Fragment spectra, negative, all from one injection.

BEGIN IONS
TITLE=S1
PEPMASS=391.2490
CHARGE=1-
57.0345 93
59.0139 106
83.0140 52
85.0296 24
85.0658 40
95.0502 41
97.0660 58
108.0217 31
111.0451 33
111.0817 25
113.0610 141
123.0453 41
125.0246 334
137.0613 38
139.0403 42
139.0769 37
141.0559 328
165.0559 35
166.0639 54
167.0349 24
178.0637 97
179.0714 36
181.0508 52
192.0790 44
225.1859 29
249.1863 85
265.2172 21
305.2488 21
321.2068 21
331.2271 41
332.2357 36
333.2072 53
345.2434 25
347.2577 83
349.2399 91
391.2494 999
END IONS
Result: Ion formula C23H35O5-; adduct and structure open. (p = 1.00). Energy setting: 27.5.
Peaks:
  57.0345 C3H5O-
  59.0139 C2H3O2-
  83.0140 C4H3O2-
  85.0296 C4H5O2-
  85.0658 C5H9O-
  95.0502 C6H7O-
  97.0660 C6H9O-
  111.0451 C6H7O2-
  111.0817 C7H11O-
  113.0610 C6H9O2-
  123.0453 C7H7O2-
  125.0246 C6H5O3-
  137.0613 C8H9O2-
  139.0403 C7H7O3-
  139.0769 C8H11O2-
  141.0559 C7H9O3-
  165.0559 C9H9O3-
  166.0639 C9H10O3-•
  167.0349 C8H7O4-
  178.0637 C10H10O3-•
  179.0714 C10H11O3-
  181.0508 C9H9O4-
  192.0790 C11H12O3-•
  225.1859 C14H25O2-
  249.1863 C16H25O2-
  265.2172 C17H29O2-
  305.2488 C20H33O2- (C3H2O3 lost)
  321.2068 C19H29O4- (C4H6O lost)
  332.2357 C21H32O3-•
  333.2072 C20H29O4- (C3H6O lost)
  345.2434 C22H33O3- (CH2O2 lost)
  349.2399 C21H33O4- (C2H2O lost)
  391.2494 precursor

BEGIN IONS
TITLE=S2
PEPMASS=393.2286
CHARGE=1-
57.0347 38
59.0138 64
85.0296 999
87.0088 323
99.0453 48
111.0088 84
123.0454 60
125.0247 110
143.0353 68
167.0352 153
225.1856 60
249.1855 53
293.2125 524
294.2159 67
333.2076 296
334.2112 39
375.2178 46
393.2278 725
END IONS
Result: Ion formula C22H33O6-; adduct and structure open. (p = 1.00). Energy setting: 27.5.
Peaks:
  59.0138 C2H3O2-
  85.0296 C4H5O2-
  87.0088 C3H3O3-
  99.0453 C5H7O2-
  111.0088 C5H3O3-
  123.0454 C7H7O2-
  125.0247 C6H5O3-
  143.0353 C6H7O4-
  167.0352 C8H7O4-
  225.1856 C14H25O2-
  249.1855 C16H25O2-
  293.2125 C18H29O3-
  333.2076 C20H29O4- (C2H4O2 lost)
  375.2178 C22H31O5- (H2O lost)
  393.2278 precursor

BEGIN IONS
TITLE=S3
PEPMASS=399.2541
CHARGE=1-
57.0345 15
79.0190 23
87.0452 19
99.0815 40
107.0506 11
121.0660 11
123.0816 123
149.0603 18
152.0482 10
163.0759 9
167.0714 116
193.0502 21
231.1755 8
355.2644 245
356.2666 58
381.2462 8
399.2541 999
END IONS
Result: Ion C25H35O4-, likely [M-H]- of C25H36O4; structure open. (p = 0.99). Energy setting: 27.5.
Peaks:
  57.0345 C3H5O-
  79.0190 C5H3O-
  87.0452 C4H7O2-
  99.0815 C6H11O-
  107.0506 C7H7O-
  121.0660 C8H9O-
  123.0816 C8H11O-
  149.0603 C9H9O2-
  167.0714 C9H11O3-
  193.0502 C10H9O4-
  355.2644 C24H35O2- (CO2 lost)
  399.2541 precursor

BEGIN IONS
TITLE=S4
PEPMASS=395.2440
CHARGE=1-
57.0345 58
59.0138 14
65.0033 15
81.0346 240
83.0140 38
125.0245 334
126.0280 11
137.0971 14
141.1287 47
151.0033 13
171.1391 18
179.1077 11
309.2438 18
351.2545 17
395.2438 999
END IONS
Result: Ion formula C22H35O6-; adduct and structure open. Likely class: Fatty Acyls. (p = 1.00). Energy setting: 27.5.
Peaks:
  57.0345 C3H5O-
  59.0138 C2H3O2-
  65.0033 C4HO-
  81.0346 C5H5O-
  83.0140 C4H3O2-
  125.0245 C6H5O3-
  137.0971 C9H13O-
  141.1287 C9H17O-
  171.1391 C10H19O2-
  309.2438 C19H33O3- (C3H2O3 lost)
  351.2545 C21H35O4- (CO2 lost)
  395.2438 precursor

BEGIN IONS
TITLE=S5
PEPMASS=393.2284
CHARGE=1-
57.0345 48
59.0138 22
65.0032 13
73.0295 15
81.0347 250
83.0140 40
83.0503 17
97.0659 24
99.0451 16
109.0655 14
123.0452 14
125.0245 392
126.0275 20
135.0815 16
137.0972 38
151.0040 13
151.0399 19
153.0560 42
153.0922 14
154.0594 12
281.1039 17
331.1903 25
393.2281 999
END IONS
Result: Ion formula C22H33O6-; adduct and structure open. (p = 1.00). Energy setting: 27.5.
Peaks:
  57.0345 C3H5O-
  59.0138 C2H3O2-
  81.0347 C5H5O-
  83.0140 C4H3O2-
  83.0503 C5H7O-
  97.0659 C6H9O-
  99.0451 C5H7O2-
  125.0245 C6H5O3-
  135.0815 C9H11O-
  137.0972 C9H13O-
  151.0399 C8H7O3-
  153.0560 C8H9O3-
  281.1039 C14H17O6-
  393.2281 precursor

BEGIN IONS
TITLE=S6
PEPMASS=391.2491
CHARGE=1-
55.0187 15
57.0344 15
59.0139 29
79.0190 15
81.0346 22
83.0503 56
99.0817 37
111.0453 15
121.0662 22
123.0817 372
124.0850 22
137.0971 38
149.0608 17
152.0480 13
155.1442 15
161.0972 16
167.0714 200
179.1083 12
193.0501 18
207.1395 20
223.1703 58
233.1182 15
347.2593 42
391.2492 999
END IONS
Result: Ion formula C23H35O5-; adduct and structure open. (p = 0.99). Energy setting: 27.5.
Peaks:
  55.0187 C3H3O-
  57.0344 C3H5O-
  59.0139 C2H3O2-
  79.0190 C5H3O-
  81.0346 C5H5O-
  83.0503 C5H7O-
  99.0817 C6H11O-
  111.0453 C6H7O2-
  121.0662 C8H9O-
  123.0817 C8H11O-
  137.0971 C9H13O-
  149.0608 C9H9O2-
  155.1442 C10H19O-
  161.0972 C11H13O-
  167.0714 C9H11O3-
  193.0501 C10H9O4-
  207.1395 C13H19O2-
  223.1703 C14H23O2-
  233.1182 C14H17O3-
  347.2593 C22H35O3- (CO2 lost)
  391.2492 precursor

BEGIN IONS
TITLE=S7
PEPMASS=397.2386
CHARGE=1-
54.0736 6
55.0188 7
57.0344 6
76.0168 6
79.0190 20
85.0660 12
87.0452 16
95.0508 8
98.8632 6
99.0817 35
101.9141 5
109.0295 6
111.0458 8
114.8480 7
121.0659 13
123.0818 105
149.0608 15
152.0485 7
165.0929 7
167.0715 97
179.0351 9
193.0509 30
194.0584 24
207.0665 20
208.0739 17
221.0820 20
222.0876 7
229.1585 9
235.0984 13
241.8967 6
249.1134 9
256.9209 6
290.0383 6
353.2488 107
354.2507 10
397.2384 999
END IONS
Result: Ion C25H33O4-, likely [M-H]- of C25H34O4; structure open. (p = 0.82). Energy setting: 27.5.
Peaks:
  55.0188 C3H3O-
  57.0344 C3H5O-
  79.0190 C5H3O-
  85.0660 C5H9O-
  87.0452 C4H7O2-
  95.0508 C6H7O-
  99.0817 C6H11O-
  109.0295 C6H5O2-
  111.0458 C6H7O2-
  121.0659 C8H9O-
  123.0818 C8H11O-
  149.0608 C9H9O2-
  165.0929 C10H13O2-
  167.0715 C9H11O3-
  179.0351 C9H7O4-
  193.0509 C10H9O4-
  194.0584 C10H10O4-•
  207.0665 C11H11O4-
  208.0739 C11H12O4-•
  221.0820 C12H13O4-
  235.0984 C13H15O4-
  249.1134 C14H17O4-
  353.2488 C24H33O2- (CO2 lost)
  397.2384 precursor

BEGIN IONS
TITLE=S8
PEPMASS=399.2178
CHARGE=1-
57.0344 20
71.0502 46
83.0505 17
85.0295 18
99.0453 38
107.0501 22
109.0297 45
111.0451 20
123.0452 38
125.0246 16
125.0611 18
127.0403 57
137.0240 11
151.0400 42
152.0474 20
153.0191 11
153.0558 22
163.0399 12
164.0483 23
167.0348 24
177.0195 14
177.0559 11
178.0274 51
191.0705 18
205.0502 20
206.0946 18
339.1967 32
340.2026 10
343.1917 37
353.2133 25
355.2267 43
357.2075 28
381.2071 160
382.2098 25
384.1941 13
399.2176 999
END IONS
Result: Ion formula C24H31O5-; adduct and structure open. (p = 1.00). Energy setting: 27.5.
Peaks:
  57.0344 C3H5O-
  71.0502 C4H7O-
  83.0505 C5H7O-
  85.0295 C4H5O2-
  99.0453 C5H7O2-
  107.0501 C7H7O-
  109.0297 C6H5O2-
  111.0451 C6H7O2-
  123.0452 C7H7O2-
  125.0246 C6H5O3-
  125.0611 C7H9O2-
  127.0403 C6H7O3-
  137.0240 C7H5O3-
  151.0400 C8H7O3-
  152.0474 C8H8O3-•
  153.0191 C7H5O4-
  153.0558 C8H9O3-
  163.0399 C9H7O3-
  164.0483 C9H8O3-•
  167.0348 C8H7O4-
  177.0195 C9H5O4-
  177.0559 C10H9O3-
  178.0274 C9H6O4-•
  205.0502 C11H9O4-
  206.0946 C12H14O3-•
  339.1967 C22H27O3- (C2H4O2 lost)
  343.1917 C21H27O4- (C3H4O lost)
  353.2133 C23H29O3- (CH2O2 lost)
  357.2075 C22H29O4- (C2H2O lost)
  381.2071 C24H29O4- (H2O lost)
  399.2176 precursor

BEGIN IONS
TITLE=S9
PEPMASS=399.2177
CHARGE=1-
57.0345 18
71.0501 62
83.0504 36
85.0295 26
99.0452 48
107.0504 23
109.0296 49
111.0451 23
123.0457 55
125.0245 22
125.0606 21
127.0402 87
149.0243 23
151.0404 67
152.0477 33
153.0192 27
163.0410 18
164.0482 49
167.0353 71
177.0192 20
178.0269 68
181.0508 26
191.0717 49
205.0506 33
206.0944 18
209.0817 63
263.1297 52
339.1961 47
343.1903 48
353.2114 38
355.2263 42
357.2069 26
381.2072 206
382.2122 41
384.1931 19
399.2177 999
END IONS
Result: Ion formula C24H31O5-; adduct and structure open. (p = 1.00). Energy setting: 27.5.
Peaks:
  57.0345 C3H5O-
  71.0501 C4H7O-
  83.0504 C5H7O-
  85.0295 C4H5O2-
  99.0452 C5H7O2-
  107.0504 C7H7O-
  109.0296 C6H5O2-
  111.0451 C6H7O2-
  123.0457 C7H7O2-
  125.0245 C6H5O3-
  125.0606 C7H9O2-
  127.0402 C6H7O3-
  149.0243 C8H5O3-
  151.0404 C8H7O3-
  152.0477 C8H8O3-•
  153.0192 C7H5O4-
  163.0410 C9H7O3-
  164.0482 C9H8O3-•
  167.0353 C8H7O4-
  177.0192 C9H5O4-
  178.0269 C9H6O4-•
  181.0508 C9H9O4-
  191.0717 C11H11O3-
  205.0506 C11H9O4-
  209.0817 C11H13O4-
  263.1297 C15H19O4-
  357.2069 C22H29O4- (C2H2O lost)
  381.2072 C24H29O4- (H2O lost)
  399.2177 precursor

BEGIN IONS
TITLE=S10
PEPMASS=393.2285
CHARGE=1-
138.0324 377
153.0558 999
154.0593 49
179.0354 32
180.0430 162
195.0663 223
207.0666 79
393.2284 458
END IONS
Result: Ion formula C22H33O6-; adduct and structure open. (p = 0.99). Energy setting: 27.5.
Peaks:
  138.0324 C7H6O3-•
  153.0558 C8H9O3-
  180.0430 C9H8O4-•
  195.0663 C10H11O4-
  207.0666 C11H11O4-
  393.2284 precursor

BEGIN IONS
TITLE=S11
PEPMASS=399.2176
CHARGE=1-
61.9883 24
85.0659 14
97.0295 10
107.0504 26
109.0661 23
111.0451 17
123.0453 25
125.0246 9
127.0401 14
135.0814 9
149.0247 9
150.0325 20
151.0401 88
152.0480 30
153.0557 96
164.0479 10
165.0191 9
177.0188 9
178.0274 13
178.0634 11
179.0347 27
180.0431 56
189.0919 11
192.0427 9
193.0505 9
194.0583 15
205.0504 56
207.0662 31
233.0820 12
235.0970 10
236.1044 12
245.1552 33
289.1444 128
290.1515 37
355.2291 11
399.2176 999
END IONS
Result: Ion formula C24H31O5-; adduct and structure open. (p = 0.96). Energy setting: 27.5.
Peaks:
  85.0659 C5H9O-
  97.0295 C5H5O2-
  107.0504 C7H7O-
  109.0661 C7H9O-
  111.0451 C6H7O2-
  123.0453 C7H7O2-
  125.0246 C6H5O3-
  127.0401 C6H7O3-
  135.0814 C9H11O-
  149.0247 C8H5O3-
  150.0325 C8H6O3-•
  151.0401 C8H7O3-
  152.0480 C8H8O3-•
  153.0557 C8H9O3-
  165.0191 C8H5O4-
  177.0188 C9H5O4-
  178.0274 C9H6O4-•
  179.0347 C9H7O4-
  180.0431 C9H8O4-•
  189.0919 C12H13O2-
  193.0505 C10H9O4-
  194.0583 C10H10O4-•
  205.0504 C11H9O4-
  207.0662 C11H11O4-
  233.0820 C13H13O4-
  245.1552 C16H21O2-
  289.1444 C17H21O4-
  355.2291 C23H31O3- (CO2 lost)
  399.2176 precursor

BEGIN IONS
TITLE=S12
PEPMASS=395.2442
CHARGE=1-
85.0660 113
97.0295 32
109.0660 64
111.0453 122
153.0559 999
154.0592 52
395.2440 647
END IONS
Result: Ion formula C22H35O6-; adduct and structure open. (p = 1.00). Energy setting: 27.5.
Peaks:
  85.0660 C5H9O-
  109.0660 C7H9O-
  111.0453 C6H7O2-
  153.0559 C8H9O3-
  395.2440 precursor

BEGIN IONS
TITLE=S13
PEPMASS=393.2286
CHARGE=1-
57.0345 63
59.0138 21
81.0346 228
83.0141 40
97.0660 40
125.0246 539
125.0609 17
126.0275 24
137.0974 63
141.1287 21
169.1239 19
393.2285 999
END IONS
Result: Ion formula C22H33O6-; adduct and structure open. (p = 1.00). Energy setting: 27.5.
Peaks:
  57.0345 C3H5O-
  81.0346 C5H5O-
  83.0141 C4H3O2-
  97.0660 C6H9O-
  125.0246 C6H5O3-
  137.0974 C9H13O-
  393.2285 precursor

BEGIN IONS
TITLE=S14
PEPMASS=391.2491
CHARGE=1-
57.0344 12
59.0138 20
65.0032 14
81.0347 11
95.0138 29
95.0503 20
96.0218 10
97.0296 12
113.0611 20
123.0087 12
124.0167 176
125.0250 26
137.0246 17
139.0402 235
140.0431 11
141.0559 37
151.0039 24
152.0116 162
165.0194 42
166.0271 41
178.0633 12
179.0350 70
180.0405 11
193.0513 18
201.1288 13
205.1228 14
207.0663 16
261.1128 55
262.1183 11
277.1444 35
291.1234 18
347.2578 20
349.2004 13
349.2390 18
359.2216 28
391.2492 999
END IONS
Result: Ion formula C23H35O5-; adduct and structure open. (p = 0.94). Energy setting: 27.5.
Peaks:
  57.0344 C3H5O-
  59.0138 C2H3O2-
  65.0032 C4HO-
  81.0347 C5H5O-
  95.0138 C5H3O2-
  95.0503 C6H7O-
  97.0296 C5H5O2-
  113.0611 C6H9O2-
  124.0167 C6H4O3-•
  125.0250 C6H5O3-
  137.0246 C7H5O3-
  139.0402 C7H7O3-
  141.0559 C7H9O3-
  152.0116 C7H4O4-•
  165.0194 C8H5O4-
  166.0271 C8H6O4-•
  179.0350 C9H7O4-
  193.0513 C10H9O4-
  201.1288 C14H17O-
  205.1228 C13H17O2-
  207.0663 C11H11O4-
  261.1128 C15H17O4-
  277.1444 C16H21O4-
  291.1234 C16H19O5-
  349.2390 C21H33O4- (C2H2O lost)
  391.2492 precursor

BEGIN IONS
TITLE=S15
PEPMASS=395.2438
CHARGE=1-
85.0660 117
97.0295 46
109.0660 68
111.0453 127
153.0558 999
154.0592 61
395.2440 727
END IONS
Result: Ion formula C22H35O6-; adduct and structure open. (p = 1.00). Energy setting: 27.5.
Peaks:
  85.0660 C5H9O-
  97.0295 C5H5O2-
  109.0660 C7H9O-
  111.0453 C6H7O2-
  153.0558 C8H9O3-
  395.2440 precursor

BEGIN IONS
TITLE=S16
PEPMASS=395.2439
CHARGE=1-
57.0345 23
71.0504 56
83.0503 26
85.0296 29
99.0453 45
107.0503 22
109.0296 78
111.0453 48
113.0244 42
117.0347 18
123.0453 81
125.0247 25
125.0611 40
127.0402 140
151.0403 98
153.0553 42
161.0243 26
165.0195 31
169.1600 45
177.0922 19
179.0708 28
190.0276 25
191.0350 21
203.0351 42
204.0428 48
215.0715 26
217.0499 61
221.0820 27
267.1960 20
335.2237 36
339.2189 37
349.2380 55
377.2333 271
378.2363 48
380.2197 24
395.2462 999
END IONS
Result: Ion formula C22H35O6-; adduct and structure open. (p = 0.99). Energy setting: 27.5.
Peaks:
  57.0345 C3H5O-
  71.0504 C4H7O-
  83.0503 C5H7O-
  85.0296 C4H5O2-
  99.0453 C5H7O2-
  107.0503 C7H7O-
  109.0296 C6H5O2-
  111.0453 C6H7O2-
  113.0244 C5H5O3-
  117.0347 C8H5O-
  123.0453 C7H7O2-
  125.0247 C6H5O3-
  125.0611 C7H9O2-
  127.0402 C6H7O3-
  151.0403 C8H7O3-
  153.0553 C8H9O3-
  161.0243 C9H5O3-
  165.0195 C8H5O4-
  169.1600 C11H21O-
  177.0922 C11H13O2-
  179.0708 C10H11O3-
  191.0350 C10H7O4-
  203.0351 C11H7O4-
  204.0428 C11H8O4-•
  215.0715 C13H11O3-
  221.0820 C12H13O4-
  335.2237 C20H31O4- (C2H4O2 lost)
  339.2189 C19H31O5- (C3H4O lost)
  349.2380 C21H33O4- (CH2O2 lost)
  377.2333 C22H33O5- (H2O lost)
  395.2462 precursor

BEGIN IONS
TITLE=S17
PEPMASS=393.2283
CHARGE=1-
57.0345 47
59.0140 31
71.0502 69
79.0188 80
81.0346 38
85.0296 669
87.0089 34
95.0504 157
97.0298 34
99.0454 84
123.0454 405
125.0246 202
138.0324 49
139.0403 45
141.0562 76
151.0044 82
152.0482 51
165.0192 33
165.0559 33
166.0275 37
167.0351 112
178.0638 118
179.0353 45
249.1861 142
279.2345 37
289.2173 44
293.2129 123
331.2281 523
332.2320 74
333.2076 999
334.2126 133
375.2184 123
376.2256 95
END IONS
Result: Ion formula C22H33O6-; adduct and structure open. (p = 0.99). Energy setting: 27.5.
Peaks:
  57.0345 C3H5O-
  71.0502 C4H7O-
  79.0188 C5H3O-
  85.0296 C4H5O2-
  95.0504 C6H7O-
  99.0454 C5H7O2-
  123.0454 C7H7O2-
  125.0246 C6H5O3-
  139.0403 C7H7O3-
  141.0562 C7H9O3-
  167.0351 C8H7O4-
  178.0638 C10H10O3-•
  179.0353 C9H7O4-
  249.1861 C16H25O2-
  289.2173 C19H29O2-
  293.2129 C18H29O3-
  331.2281 C21H31O3- (CH2O3 lost)
  333.2076 C20H29O4- (C2H4O2 lost)
  375.2184 C22H31O5- (H2O lost)

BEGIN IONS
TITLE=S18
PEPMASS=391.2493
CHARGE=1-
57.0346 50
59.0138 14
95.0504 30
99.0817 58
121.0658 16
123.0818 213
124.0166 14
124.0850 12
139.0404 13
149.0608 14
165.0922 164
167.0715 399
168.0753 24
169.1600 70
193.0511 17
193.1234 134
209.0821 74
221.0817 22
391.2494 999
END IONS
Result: Best ion formula, uncertain: C23H35O5-. (p = 0.88). Energy setting: 27.5.
Peaks:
  57.0346 C3H5O-
  95.0504 C6H7O-
  99.0817 C6H11O-
  121.0658 C8H9O-
  123.0818 C8H11O-
  165.0922 C10H13O2-
  167.0715 C9H11O3-
  169.1600 C11H21O-
  193.0511 C10H9O4-
  193.1234 C12H17O2-
  209.0821 C11H13O4-
  221.0817 C12H13O4-
  391.2494 precursor

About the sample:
Species named by the depositors: Syzygium hancei
Instrument: Q Exactive
Study: Reference metabolome of Syzygium hancei, several tissues, redundant spectra removed
